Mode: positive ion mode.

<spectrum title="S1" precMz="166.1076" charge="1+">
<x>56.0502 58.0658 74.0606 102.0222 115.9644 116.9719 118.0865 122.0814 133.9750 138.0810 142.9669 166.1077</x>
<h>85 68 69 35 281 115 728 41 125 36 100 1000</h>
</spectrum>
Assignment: Ion formula C6H16NO4+; adduct and structure open. Retention 606 s.
Peak assignments: m/z 166.1077 precursor; m/z 122.0814 C4H12NO3+ (loss of C2H4O); m/z 118.0865 C5H12NO2+ (loss of CH4O2); m/z 74.0606 C3H8NO+ (loss of C3H8O3); m/z 58.0658 C3H8N+ (loss of C3H8O4); m/z 56.0502 C3H6N+ (loss of C3H10O4)
Structure candidates for C6H15NO4 [M+H]+, most likely first: 48% 2-hydroxy-N,N-bis(2-hydroxyethyl)ethanamine oxide, [O-][N+](CCO)(CCO)CCO; 52% other

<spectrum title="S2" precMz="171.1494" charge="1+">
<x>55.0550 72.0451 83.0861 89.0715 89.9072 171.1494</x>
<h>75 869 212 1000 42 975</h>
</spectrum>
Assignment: C9H19N2O+; most likely C9H18N2O as [M+H]+. No structure assigned. Retention 607 s.
Peak assignments: m/z 171.1494 precursor; m/z 89.0715 C3H9N2O+ (loss of C6H10); m/z 83.0861 C6H11+ (loss of C3H8N2O); m/z 72.0451 C3H6NO+ (loss of C6H13N); m/z 55.0550 C4H7+ (loss of C5H12N2O)
Structure candidates for C9H18N2O [M+H]+, most likely first: 14% 3-Cyclohexyl-1,1-dimethylurea, CN(C)C(=O)NC1CCCCC1; 86% other

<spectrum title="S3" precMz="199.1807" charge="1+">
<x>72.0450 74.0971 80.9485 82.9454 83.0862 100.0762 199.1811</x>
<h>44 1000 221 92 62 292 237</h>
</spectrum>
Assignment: C11H23N2O+; most likely C11H22N2O as [M+H]+. No structure assigned. Retention 608 s.
Peak assignments: m/z 199.1811 precursor; m/z 100.0762 C5H10NO+ (loss of C6H13N); m/z 83.0862 C6H11+ (loss of C5H12N2O); m/z 74.0971 C4H12N+ (loss of C7H11NO); m/z 72.0450 C3H6NO+ (loss of C8H17N)
Structure candidates for C11H22N2O [M+H]+, most likely first: 19% 3-cyclohexyl-1,1-diethylurea, CCN(CC)C(=O)NC1CCCCC1; 81% other

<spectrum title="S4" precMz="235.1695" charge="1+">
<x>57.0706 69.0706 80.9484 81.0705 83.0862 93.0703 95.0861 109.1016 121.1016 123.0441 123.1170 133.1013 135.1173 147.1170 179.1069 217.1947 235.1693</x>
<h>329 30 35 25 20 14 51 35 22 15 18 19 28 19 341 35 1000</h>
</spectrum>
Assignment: C15H23O2+; most likely C15H22O2 as [M+H]+. No structure assigned. Retention 609 s.
Peak assignments: m/z 235.1693 precursor; m/z 179.1069 C11H15O2+ (loss of C4H8); m/z 147.1170 C11H15+ (loss of C4H8O2); m/z 135.1173 C10H15+ (loss of C5H8O2); m/z 133.1013 C10H13+ (loss of C5H10O2); m/z 123.1170 C9H15+ (loss of C6H8O2); m/z 123.0441 C7H7O2+ (loss of C8H16); m/z 121.1016 C9H13+ (loss of C6H10O2); m/z 109.1016 C8H13+ (loss of C7H10O2); m/z 95.0861 C7H11+ (loss of C8H12O2); m/z 93.0703 C7H9+ (loss of C8H14O2); m/z 83.0862 C6H11+ (loss of C9H12O2); m/z 81.0705 C6H9+ (loss of C9H14O2); m/z 69.0706 C5H9+ (loss of C10H14O2); m/z 57.0706 C4H9+ (loss of C11H14O2)
Structure candidates for C15H22O2 [M+H]+, most likely first: 22% 3,5-Ditert-butyl-4-hydroxybenzaldehyde, CC(C)(C)c1cc(C=O)cc(C(C)(C)C)c1O; 13% 3,5-Di-tert-butylsalicylaldehyde, CC(C)(C)c1cc(C=O)c(O)c(C(C)(C)C)c1; 4% 3,5-Di-tert-butylbenzoic acid, CC(C)(C)c1cc(C(=O)O)cc(C(C)(C)C)c1; 61% other

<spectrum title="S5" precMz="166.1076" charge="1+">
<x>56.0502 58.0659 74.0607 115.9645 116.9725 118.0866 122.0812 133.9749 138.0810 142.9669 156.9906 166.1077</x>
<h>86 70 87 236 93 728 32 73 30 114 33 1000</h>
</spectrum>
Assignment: Ion formula C6H16NO4+; adduct and structure open. Retention 612 s.
Peak assignments: m/z 166.1077 precursor; m/z 122.0812 C4H12NO3+ (loss of C2H4O); m/z 118.0866 C5H12NO2+ (loss of CH4O2); m/z 74.0607 C3H8NO+ (loss of C3H8O3); m/z 58.0659 C3H8N+ (loss of C3H8O4); m/z 56.0502 C3H6N+ (loss of C3H10O4)
Structure candidates for C6H15NO4 [M+H]+, most likely first: 48% 2-hydroxy-N,N-bis(2-hydroxyethyl)ethanamine oxide, [O-][N+](CCO)(CCO)CCO; 52% other

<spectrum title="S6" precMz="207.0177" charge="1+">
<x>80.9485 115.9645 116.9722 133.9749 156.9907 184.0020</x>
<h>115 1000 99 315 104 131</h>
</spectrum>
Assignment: No confident match or formula. Retention 612 s.

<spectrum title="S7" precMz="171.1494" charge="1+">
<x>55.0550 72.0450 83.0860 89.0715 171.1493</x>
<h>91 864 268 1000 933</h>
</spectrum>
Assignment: C9H19N2O+; most likely C9H18N2O as [M+H]+. No structure assigned. Retention 613 s.
Peak assignments: m/z 171.1493 precursor; m/z 89.0715 C3H9N2O+ (loss of C6H10); m/z 83.0860 C6H11+ (loss of C3H8N2O); m/z 72.0450 C3H6NO+ (loss of C6H13N); m/z 55.0550 C4H7+ (loss of C5H12N2O)
Structure candidates for C9H18N2O [M+H]+, most likely first: 14% 3-Cyclohexyl-1,1-dimethylurea, CN(C)C(=O)NC1CCCCC1; 86% other

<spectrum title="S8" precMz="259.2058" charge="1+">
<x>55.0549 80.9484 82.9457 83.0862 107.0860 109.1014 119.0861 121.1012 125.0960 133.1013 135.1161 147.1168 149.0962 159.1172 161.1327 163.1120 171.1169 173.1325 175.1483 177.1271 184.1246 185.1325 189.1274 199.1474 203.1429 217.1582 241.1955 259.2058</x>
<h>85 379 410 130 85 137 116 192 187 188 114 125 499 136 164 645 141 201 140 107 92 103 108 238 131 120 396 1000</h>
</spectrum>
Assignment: Ion formula C18H27O+; adduct and structure open. Retention 613 s.
Peak assignments: m/z 259.2058 precursor; m/z 241.1955 C18H25+ (loss of H2O); m/z 203.1429 C14H19O+ (loss of C4H8); m/z 189.1274 C13H17O+ (loss of C5H10); m/z 185.1325 C14H17+ (loss of C4H10O); m/z 184.1246 C14H16+•; m/z 177.1271 C12H17O+ (loss of C6H10); m/z 175.1483 C13H19+ (loss of C5H8O); m/z 173.1325 C13H17+ (loss of C5H10O); m/z 171.1169 C13H15+ (loss of C5H12O); m/z 163.1120 C11H15O+ (loss of C7H12); m/z 161.1327 C12H17+ (loss of C6H10O); m/z 159.1172 C12H15+ (loss of C6H12O); m/z 149.0962 C10H13O+ (loss of C8H14); m/z 147.1168 C11H15+ (loss of C7H12O); m/z 133.1013 C10H13+ (loss of C8H14O); m/z 125.0960 C8H13O+ (loss of C10H14); m/z 121.1012 C9H13+ (loss of C9H14O); m/z 119.0861 C9H11+ (loss of C9H16O); m/z 109.1014 C8H13+ (loss of C10H14O); m/z 107.0860 C8H11+ (loss of C10H16O); m/z 83.0862 C6H11+ (loss of C12H16O); m/z 55.0549 C4H7+

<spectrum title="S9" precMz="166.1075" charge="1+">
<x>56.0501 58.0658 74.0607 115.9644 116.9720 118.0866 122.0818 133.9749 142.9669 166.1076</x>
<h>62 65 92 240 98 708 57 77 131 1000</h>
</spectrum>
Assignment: Ion formula C6H16NO4+; adduct and structure open. Retention 617 s.
Peak assignments: m/z 166.1076 precursor; m/z 122.0818 C4H12NO3+ (loss of C2H4O); m/z 118.0866 C5H12NO2+ (loss of CH4O2); m/z 74.0607 C3H8NO+ (loss of C3H8O3); m/z 58.0658 C3H8N+ (loss of C3H8O4); m/z 56.0501 C3H6N+ (loss of C3H10O4)
Structure candidates for C6H15NO4 [M+H]+, most likely first: 48% 2-hydroxy-N,N-bis(2-hydroxyethyl)ethanamine oxide, [O-][N+](CCO)(CCO)CCO; 52% other

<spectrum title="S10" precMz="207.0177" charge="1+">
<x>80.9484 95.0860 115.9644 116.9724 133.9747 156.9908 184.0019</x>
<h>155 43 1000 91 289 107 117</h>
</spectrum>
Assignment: No confident match or formula. Retention 617 s.

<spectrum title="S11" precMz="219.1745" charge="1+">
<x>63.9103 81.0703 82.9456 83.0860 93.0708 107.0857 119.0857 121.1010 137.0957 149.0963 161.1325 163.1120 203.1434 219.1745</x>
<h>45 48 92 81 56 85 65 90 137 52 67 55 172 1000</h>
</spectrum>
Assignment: Ion formula C15H23O+; adduct and structure open. Retention 617 s.
Peak assignments: m/z 219.1745 precursor; m/z 203.1434 C14H19O+ (loss of CH4); m/z 163.1120 C11H15O+ (loss of C4H8); m/z 161.1325 C12H17+ (loss of C3H6O); m/z 149.0963 C10H13O+ (loss of C5H10); m/z 137.0957 C9H13O+ (loss of C6H10); m/z 121.1010 C9H13+ (loss of C6H10O); m/z 119.0857 C9H11+ (loss of C6H12O); m/z 107.0857 C8H11+ (loss of C7H12O); m/z 93.0708 C7H9+ (loss of C8H14O); m/z 83.0860 C6H11+ (loss of C9H12O); m/z 81.0703 C6H9+ (loss of C9H14O)
Structure candidates for C15H22O [M+H]+, most likely first: 26% Nootkatone, C=C(C)C1CCC2=CC(=O)CC(C)C2(C)C1; 4% alpha-Cyperone, C=C(C)C1CCC2(C)CCC(=O)C(C)=C2C1; 4% C=C(C)C1CCC2(C)C=CC(C)(O)C=C2C1; 66% other

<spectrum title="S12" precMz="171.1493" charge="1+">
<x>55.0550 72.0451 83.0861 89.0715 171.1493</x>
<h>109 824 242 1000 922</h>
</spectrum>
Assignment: C9H19N2O+; most likely C9H18N2O as [M+H]+. No structure assigned. Retention 619 s.
Peak assignments: m/z 171.1493 precursor; m/z 89.0715 C3H9N2O+ (loss of C6H10); m/z 83.0861 C6H11+ (loss of C3H8N2O); m/z 72.0451 C3H6NO+ (loss of C6H13N); m/z 55.0550 C4H7+ (loss of C5H12N2O)
Structure candidates for C9H18N2O [M+H]+, most likely first: 14% 3-Cyclohexyl-1,1-dimethylurea, CN(C)C(=O)NC1CCCCC1; 86% other

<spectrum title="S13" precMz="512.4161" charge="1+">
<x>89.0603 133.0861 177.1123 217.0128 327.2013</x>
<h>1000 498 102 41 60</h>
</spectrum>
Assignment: C26H58NO8+; most likely C26H54O8 as [M+NH4]+. No structure assigned. Likely class: Organooxygen compounds. Retention 622 s.
Peak assignments: m/z 177.1123 C8H17O4+; m/z 133.0861 C6H13O3+; m/z 89.0603 C4H9O2+
Structure candidates for C26H54O8 [M+NH4]+, most likely first: 30% Dodecylheptaglycol, CCCCCCCCCCCCOCCOCCOCCOCCOCCOCCOCCO; 5% CCCCCCCCCCC(C)OCCOCCOCCOCCOCCOCCOCCO (in silico); 65% other

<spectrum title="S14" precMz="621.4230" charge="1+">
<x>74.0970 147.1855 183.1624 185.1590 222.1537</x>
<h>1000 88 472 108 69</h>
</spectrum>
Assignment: Unassigned. Retention 623 s.

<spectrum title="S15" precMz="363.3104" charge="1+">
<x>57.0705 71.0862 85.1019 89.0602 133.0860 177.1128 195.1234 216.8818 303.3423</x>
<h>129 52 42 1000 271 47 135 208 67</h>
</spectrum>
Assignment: C20H43O5+; most likely C20H42O5 as [M+H]+. No structure assigned. Retention 626 s.
Peak assignments: m/z 195.1234 C8H19O5+ (loss of C12H24); m/z 85.1019 C6H13+; m/z 71.0862 C5H11+; m/z 57.0705 C4H9+
Structure candidates for C20H42O5 [M+H]+, most likely first: 30% 3,6,9,12-Tetraoxatetracosan-1-ol, CCCCCCCCCCCCOCCOCCOCCOCCO; 8% 2-[2-[2-(2-dodecan-2-yloxyethoxy)ethoxy]ethoxy]ethanol, CCCCCCCCCCC(C)OCCOCCOCCOCCO; 62% other

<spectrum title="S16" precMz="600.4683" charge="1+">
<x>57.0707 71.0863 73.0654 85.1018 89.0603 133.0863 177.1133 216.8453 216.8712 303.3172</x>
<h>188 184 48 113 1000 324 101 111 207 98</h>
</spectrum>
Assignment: Neutral formula C30H62O10 ([M+NH4]+); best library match Polidocanol, SMILES CCCCCCCCCCCCOCCOCCOCCOCCOCCOCCOCCOCCOCCO. Branching and double-bond position are not determined by this spectrum. Retention 626 s.
Peak assignments: m/z 177.1133 C8H17O4+; m/z 133.0863 C6H13O3+; m/z 89.0603 C4H9O2+; m/z 85.1018 C6H13+; m/z 73.0654 C4H9O+; m/z 71.0863 C5H11+; m/z 57.0707 C4H9+

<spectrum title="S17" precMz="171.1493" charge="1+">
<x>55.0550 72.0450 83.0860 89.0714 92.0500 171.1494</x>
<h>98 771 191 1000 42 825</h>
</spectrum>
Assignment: C9H19N2O+; most likely C9H18N2O as [M+H]+. No structure assigned. Retention 632 s.
Peak assignments: m/z 171.1494 precursor; m/z 92.0500 C6H6N+ (loss of C3H13NO); m/z 89.0714 C3H9N2O+ (loss of C6H10); m/z 83.0860 C6H11+ (loss of C3H8N2O); m/z 72.0450 C3H6NO+ (loss of C6H13N); m/z 55.0550 C4H7+ (loss of C5H12N2O)
Structure candidates for C9H18N2O [M+H]+, most likely first: 14% 3-Cyclohexyl-1,1-dimethylurea, CN(C)C(=O)NC1CCCCC1; 86% other

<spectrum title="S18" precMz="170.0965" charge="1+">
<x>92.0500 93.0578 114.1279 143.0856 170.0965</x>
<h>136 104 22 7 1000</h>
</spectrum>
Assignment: Ion formula C12H12N+; adduct and structure open. Retention 639 s.
Peak assignments: m/z 170.0965 precursor; m/z 143.0856 C11H11+ (loss of HCN); m/z 93.0578 C6H7N+•; m/z 92.0500 C6H6N+ (loss of C6H6)

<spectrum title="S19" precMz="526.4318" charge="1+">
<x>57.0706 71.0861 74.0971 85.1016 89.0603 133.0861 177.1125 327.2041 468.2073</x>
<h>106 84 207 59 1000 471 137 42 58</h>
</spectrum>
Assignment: Ion formula C27H60NO8+; adduct and structure open. Retention 642 s.
Peak assignments: m/z 85.1016 C6H13+; m/z 71.0861 C5H11+; m/z 57.0706 C4H9+

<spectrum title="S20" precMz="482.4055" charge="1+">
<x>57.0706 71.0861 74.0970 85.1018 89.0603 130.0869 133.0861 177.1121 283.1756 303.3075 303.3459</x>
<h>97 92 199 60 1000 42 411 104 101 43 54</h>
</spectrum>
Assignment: C25H56NO7+; most likely C25H52O7 as [M+NH4]+. No structure assigned. Likely class: Organooxygen compounds. Retention 643 s.
Peak assignments: m/z 283.1756 C12H27O7+ (loss of C13H29N); m/z 85.1018 C6H13+; m/z 71.0861 C5H11+; m/z 57.0706 C4H9+
Structure candidates for C25H52O7 [M+NH4]+, most likely first: 21% CCCCCCCCCCCCCOCCOCCOCCOCCOCCOCCO; 12% CCCCCCCCCCCC(C)OCCOCCOCCOCCOCCOCCO (in silico); 3% CC(C)CCCCCCCCCCOCCOCCOCCOCCOCCOCCO; 64% other

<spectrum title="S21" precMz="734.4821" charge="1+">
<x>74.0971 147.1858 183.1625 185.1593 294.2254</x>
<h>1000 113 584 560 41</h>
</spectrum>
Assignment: No annotation. Retention 643 s.

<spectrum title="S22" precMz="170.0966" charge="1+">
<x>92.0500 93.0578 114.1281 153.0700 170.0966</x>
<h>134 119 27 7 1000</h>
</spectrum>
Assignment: Ion formula C12H12N+; adduct and structure open. Retention 644 s.
Peak assignments: m/z 170.0966 precursor; m/z 153.0700 C12H9+ (loss of NH3); m/z 93.0578 C6H7N+•; m/z 92.0500 C6H6N+ (loss of C6H6)

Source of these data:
Mass spectrometer: Q Exactive HF
Study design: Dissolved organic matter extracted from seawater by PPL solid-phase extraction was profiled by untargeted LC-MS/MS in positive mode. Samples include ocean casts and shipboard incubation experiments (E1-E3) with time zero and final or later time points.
This injection: run type: blank; method: LC-MS/MS positive mode, Q Exactive HF
Title: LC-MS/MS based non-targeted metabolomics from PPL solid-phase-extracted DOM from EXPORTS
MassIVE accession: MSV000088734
